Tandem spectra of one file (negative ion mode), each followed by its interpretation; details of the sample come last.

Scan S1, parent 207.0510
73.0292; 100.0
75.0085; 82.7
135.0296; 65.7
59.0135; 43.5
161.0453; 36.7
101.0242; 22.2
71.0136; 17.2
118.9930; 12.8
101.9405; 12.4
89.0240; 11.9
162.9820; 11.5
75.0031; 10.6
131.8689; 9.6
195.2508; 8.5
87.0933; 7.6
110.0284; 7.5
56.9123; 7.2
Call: Ion formula C7H11O7-; adduct and structure open. (p = 1.00). RT = 7.7 min Collision energy 35.

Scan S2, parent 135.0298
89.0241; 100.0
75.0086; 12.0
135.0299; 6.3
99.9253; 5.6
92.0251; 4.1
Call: Assigned ions: 89.0241 C3H5O3-, 75.0086 C2H3O3-. Ion formula C4H7O5-; adduct and structure open. (p = 1.00). RT = 7.5 min Collision energy 35.

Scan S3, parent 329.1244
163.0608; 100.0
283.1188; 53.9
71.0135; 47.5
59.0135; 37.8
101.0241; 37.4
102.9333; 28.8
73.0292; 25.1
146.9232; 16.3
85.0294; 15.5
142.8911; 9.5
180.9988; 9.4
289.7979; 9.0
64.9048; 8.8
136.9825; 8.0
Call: Ion formula C15H21O8-; adduct and structure open. (p = 1.00). RT = 7.7 min Collision energy 35.

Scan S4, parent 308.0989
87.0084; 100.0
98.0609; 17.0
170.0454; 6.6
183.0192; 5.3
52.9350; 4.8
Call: Fragment formulas: 170.0454 C7H8NO4-, 98.0609 C5H8NO-, 87.0084 C3H3O3-. Ion formula C11H18NO9-; adduct and structure open. (p = 1.00). RT = 7.5 min Collision energy 35.

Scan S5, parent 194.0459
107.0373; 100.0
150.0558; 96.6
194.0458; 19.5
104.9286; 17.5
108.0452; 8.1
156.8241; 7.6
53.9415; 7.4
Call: [M-H]- of C9H9NO4: N-Acetyl Mesalazine, CC(=O)Nc1ccc(O)c(C(=O)O)c1. (p = 0.96). RT = 7.6 min Collision energy 35.
Chance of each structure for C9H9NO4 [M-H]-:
- N-Acetyl Mesalazine, CC(=O)Nc1ccc(O)c(C(=O)O)c1 0.96
- none of these 0.04

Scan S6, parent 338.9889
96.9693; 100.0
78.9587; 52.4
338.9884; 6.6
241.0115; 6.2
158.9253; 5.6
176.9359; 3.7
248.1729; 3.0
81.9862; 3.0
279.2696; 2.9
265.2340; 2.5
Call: Ion C6H13O12P2-, likely [M-H]- of C6H14O12P2; structure open. Likely class: Organooxygen compounds. (p = 0.99). RT = 7.5 min Collision energy 35.
Chance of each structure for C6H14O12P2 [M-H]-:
- Fosfructose, O=P(O)(O)OCC1OC(O)(COP(=O)(O)O)C(O)C1O 0.30
- 1,6-di-O-phosphono-fructose, O=C(COP(=O)(O)O)C(O)C(O)C(O)COP(=O)(O)O 0.14
- Fructose 2,6-bisphosphate, O=P(O)(O)OCC1OC(CO)(OP(=O)(O)O)C(O)C1O 0.13
- none of these 0.43

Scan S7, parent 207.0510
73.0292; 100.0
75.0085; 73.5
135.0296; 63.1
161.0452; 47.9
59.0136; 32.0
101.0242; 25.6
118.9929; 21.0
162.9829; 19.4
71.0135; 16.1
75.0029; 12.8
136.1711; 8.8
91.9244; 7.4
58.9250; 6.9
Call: Fragments: 161.0452 C6H9O5-, 135.0296 C4H7O5-, 75.0085 C2H3O3-, 73.0292 C3H5O2-. Ion formula C7H11O7-; adduct and structure open. (p = 1.00). RT = 7.6 min Collision energy 35.

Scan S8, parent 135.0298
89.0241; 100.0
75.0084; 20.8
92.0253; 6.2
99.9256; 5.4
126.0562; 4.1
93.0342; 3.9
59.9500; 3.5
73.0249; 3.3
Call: Fragments: 89.0241 C3H5O3-, 75.0084 C2H3O3-. Ion formula C4H7O5-; adduct and structure open. (p = 0.99). RT = 7.4 min Collision energy 35.

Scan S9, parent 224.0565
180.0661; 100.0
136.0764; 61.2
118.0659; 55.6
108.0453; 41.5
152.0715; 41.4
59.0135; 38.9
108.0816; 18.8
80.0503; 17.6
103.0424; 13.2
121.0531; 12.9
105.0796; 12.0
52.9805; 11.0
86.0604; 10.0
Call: Peaks explained: 180.0661 C9H10NO3-, 136.0764 C8H10NO-, 118.0659 C8H8N-. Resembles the [M-H]- spectrum of 3-[5-acetyl-4-(carboxymethyl)-1H-pyrrol-3-yl]propanoic acid (CC(=O)c1[nH]cc(CCC(=O)O)c1CC(=O)O, m/z 238.0721); the precursor differs by -CH2. (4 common, 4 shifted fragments) That gives C10H11NO5 ([M-H]-). Probably one CH2 fewer (demethylated form or lower homolog); the site is not known. The link is tentative. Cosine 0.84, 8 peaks. RT = 7.7 min Collision energy 35.

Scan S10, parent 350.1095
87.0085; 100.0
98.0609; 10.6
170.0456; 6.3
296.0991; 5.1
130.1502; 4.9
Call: Assigned ions: 170.0456 C7H8NO4-, 98.0609 C5H8NO-, 87.0085 C3H3O3-. Ion C13H20NO10-, likely [M-H]- of C13H21NO10; structure open. Likely class: Organooxygen compounds. (p = 0.95). RT = 7.5 min Collision energy 35.
Chance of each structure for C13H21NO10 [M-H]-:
- N-Acetyl-9-O-acetylneuraminic acid, CC(=O)NC1C(O)CC(O)(C(=O)O)OC1C(O)C(O)COC(C)=O 0.47
- 7-O-Acetyl-N-acetylneuraminic acid, CC(=O)NC1C(O)CC(O)(C(=O)O)OC1C(OC(C)=O)C(O)CO 0.10
- CC(=O)NC(C(O)CC(=O)C(=O)O)C(O)C(O)C(O)COC(C)=O 0.05
- CC(=O)NC1C(O)CC(O)(C(=O)O)OC1C(O)C(CO)OC(C)=O 0.04
- CC(=O)NC1C(OC(C)=O)CC(O)(C(=O)O)OC1C(O)C(O)CO 0.03
- none of these 0.31

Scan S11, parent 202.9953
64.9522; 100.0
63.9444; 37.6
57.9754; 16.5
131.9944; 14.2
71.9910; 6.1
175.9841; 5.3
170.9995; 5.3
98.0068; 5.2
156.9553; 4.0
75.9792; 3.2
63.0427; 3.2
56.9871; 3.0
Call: Peaks explained: 64.9522 HS2-, 57.9754 CNS-. C6H7N2O2S2- fits the precursor and fragments; [M-H]- of C6H8N2O2S2. Structure not assigned. RT = 7.5 min Collision energy 35.

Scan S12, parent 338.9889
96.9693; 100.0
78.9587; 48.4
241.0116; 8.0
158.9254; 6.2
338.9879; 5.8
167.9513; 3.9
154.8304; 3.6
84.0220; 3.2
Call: Ion C6H13O12P2-, likely [M-H]- of C6H14O12P2; structure open. Likely class: Organooxygen compounds. (p = 0.99). RT = 7.7 min Collision energy 35.
Chance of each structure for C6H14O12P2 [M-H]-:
- Fosfructose, O=P(O)(O)OCC1OC(O)(COP(=O)(O)O)C(O)C1O 0.30
- 1,6-di-O-phosphono-fructose, O=C(COP(=O)(O)O)C(O)C(O)C(O)COP(=O)(O)O 0.14
- Fructose 2,6-bisphosphate, O=P(O)(O)OCC1OC(CO)(OP(=O)(O)O)C(O)C1O 0.13
- none of these 0.43

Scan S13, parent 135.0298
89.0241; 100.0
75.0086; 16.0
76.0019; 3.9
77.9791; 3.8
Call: Ion formula C4H7O5-; adduct and structure open. (p = 1.00). RT = 7.6 min Collision energy 35.

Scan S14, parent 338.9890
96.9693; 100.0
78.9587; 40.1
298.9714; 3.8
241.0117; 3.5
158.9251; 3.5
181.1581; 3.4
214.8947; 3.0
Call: Ion C6H13O12P2-, likely [M-H]- of C6H14O12P2; structure open. Likely class: Organooxygen compounds. (p = 0.99). RT = 7.6 min Collision energy 35.
Chance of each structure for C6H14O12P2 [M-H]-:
- Fosfructose, O=P(O)(O)OCC1OC(O)(COP(=O)(O)O)C(O)C1O 0.30
- 1,6-di-O-phosphono-fructose, O=C(COP(=O)(O)O)C(O)C(O)C(O)COP(=O)(O)O 0.14
- Fructose 2,6-bisphosphate, O=P(O)(O)OCC1OC(CO)(OP(=O)(O)O)C(O)C1O 0.13
- none of these 0.43

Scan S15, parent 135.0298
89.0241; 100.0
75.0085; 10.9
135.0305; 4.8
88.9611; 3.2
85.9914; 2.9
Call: Fragments: 89.0241 C3H5O3-, 75.0085 C2H3O3-. Ion formula C4H7O5-; adduct and structure open. (p = 0.97). RT = 7.7 min Collision energy 35.

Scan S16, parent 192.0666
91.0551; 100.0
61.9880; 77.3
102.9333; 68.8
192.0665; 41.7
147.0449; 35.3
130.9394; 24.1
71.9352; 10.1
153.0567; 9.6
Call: Ion formula C10H10NO3-; adduct and structure open. Likely class: Carboxylic acids and derivatives. (p = 0.98). RT = 7.5 min Collision energy 35.

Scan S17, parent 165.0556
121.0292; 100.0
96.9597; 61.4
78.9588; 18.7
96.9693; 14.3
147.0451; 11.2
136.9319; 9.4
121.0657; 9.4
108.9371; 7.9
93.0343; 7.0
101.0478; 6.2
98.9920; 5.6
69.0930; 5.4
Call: Peaks explained: 147.0451 C9H7O2-, 121.0657 C8H9O-, 121.0292 C7H5O2-, 93.0343 C6H5O-. Ion formula C9H9O3-; adduct and structure open. (p = 1.00). RT = 7.7 min Collision energy 35.

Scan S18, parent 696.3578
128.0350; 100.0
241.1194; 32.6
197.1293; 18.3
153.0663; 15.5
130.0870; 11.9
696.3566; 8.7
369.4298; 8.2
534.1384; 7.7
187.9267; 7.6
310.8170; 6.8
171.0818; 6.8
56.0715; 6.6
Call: Fragments: 197.1293 C10H17N2O2-, 128.0350 C5H6NO3-. Ion C31H50N7O11-, likely [M-H]- of C31H51N7O11; structure open. Likely class: Polypeptides. (p = 0.92). RT = 7.4 min Collision energy 35.

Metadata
Source: Homo sapiens
Instrument: Thermo Fusion Tribrid Orbitrap
Preparation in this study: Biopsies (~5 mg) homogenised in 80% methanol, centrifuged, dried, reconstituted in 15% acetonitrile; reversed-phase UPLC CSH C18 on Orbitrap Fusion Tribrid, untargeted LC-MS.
Material: colon biopsy
Treatment: after FMT-AID
Clinical group: ulcerative colitis
Sample: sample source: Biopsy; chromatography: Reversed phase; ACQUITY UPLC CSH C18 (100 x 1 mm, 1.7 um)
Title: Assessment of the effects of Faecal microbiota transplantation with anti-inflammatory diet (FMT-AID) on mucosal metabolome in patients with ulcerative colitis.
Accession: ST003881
